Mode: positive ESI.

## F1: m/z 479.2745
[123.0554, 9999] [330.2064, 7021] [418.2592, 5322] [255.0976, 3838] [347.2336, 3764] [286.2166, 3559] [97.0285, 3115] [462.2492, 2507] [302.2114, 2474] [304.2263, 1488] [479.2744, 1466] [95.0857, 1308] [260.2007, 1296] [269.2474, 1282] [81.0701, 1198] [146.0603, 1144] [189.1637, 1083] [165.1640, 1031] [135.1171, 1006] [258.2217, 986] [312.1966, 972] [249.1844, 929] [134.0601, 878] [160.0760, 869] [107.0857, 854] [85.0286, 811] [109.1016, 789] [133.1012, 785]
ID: Composition C25H39N2O7+; not identified further. RT = 4.2 min.
Assigned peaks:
81.0701 C6H9+
85.0286 C4H5O2+
95.0857 C7H11+
97.0285 C5H5O2+
107.0857 C8H11+
109.1016 C8H13+
123.0554 C6H7N2O+
133.1012 C10H13+
134.0601 C8H8NO+
135.1171 C10H15+
146.0603 C9H8NO+
160.0760 C10H10NO+
165.1640 C12H21+
189.1637 C14H21+
249.1844 C16H25O2+
255.0976 C11H15N2O5+
258.2217 C18H28N+
260.2007 C17H26NO+
269.2474 C17H33O2+
286.2166 C19H28NO+
302.2114 C19H28NO2+
304.2263 C19H30NO2+
312.1966 C20H26NO2+
330.2064 C20H28NO3+
347.2336 C20H31N2O3+
418.2592 C24H36NO5+
462.2492 C25H36NO7+
479.2744 precursor

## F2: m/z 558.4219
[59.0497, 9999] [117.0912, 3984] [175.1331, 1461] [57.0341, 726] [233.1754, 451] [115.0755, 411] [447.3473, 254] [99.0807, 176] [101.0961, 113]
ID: [M+NH4]+ of C27H56O10: PPG (9), CC(O)COC(C)COC(C)COC(C)COC(C)COC(C)COC(C)COC(C)COC(C)CO. RT = 4.2 min.
Assigned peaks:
57.0341 C3H5O+
59.0497 C3H7O+
115.0755 C6H11O2+
117.0912 C6H13O2+
175.1331 C9H19O3+
233.1754 C12H25O4+
Chance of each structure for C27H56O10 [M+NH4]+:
0.97 PPG (9), CC(O)COC(C)COC(C)COC(C)COC(C)COC(C)COC(C)COC(C)COC(C)CO
0.03 not listed

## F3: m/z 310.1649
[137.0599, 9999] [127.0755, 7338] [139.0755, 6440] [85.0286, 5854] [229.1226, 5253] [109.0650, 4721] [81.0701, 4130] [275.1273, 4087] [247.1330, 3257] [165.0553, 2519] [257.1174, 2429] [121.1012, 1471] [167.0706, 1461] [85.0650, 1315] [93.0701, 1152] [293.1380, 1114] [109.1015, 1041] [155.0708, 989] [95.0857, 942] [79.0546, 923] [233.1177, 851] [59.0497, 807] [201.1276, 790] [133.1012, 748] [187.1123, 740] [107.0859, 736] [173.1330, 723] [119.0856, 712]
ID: Composition C16H24NO5+; not identified further. RT = 4.2 min.
Assigned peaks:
59.0497 C3H7O+
79.0546 C6H7+
81.0701 C6H9+
85.0286 C4H5O2+
85.0650 C5H9O+
93.0701 C7H9+
95.0857 C7H11+
107.0859 C8H11+
109.0650 C7H9O+
109.1015 C8H13+
119.0856 C9H11+
121.1012 C9H13+
127.0755 C7H11O2+
133.1012 C10H13+
137.0599 C8H9O2+
139.0755 C8H11O2+
155.0708 C8H11O3+
165.0553 C9H9O3+
167.0706 C9H11O3+
173.1330 C13H17+
187.1123 C13H15O+
201.1276 C14H17O+
229.1226 C15H17O2+
233.1177 C14H17O3+
247.1330 C15H19O3+
257.1174 C16H17O3+
275.1273 C16H19O4+
293.1380 C16H21O5+

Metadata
Source: Homo sapiens
Instrument: Q Exactive
Study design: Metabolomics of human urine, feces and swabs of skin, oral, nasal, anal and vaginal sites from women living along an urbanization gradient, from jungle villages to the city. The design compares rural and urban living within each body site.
Method: C18 positive ESI, Q Exactive
Extract: methanol
Clinical group: healthy
Material: urine
Study: Amerindians UrbanizationGradient
MassIVE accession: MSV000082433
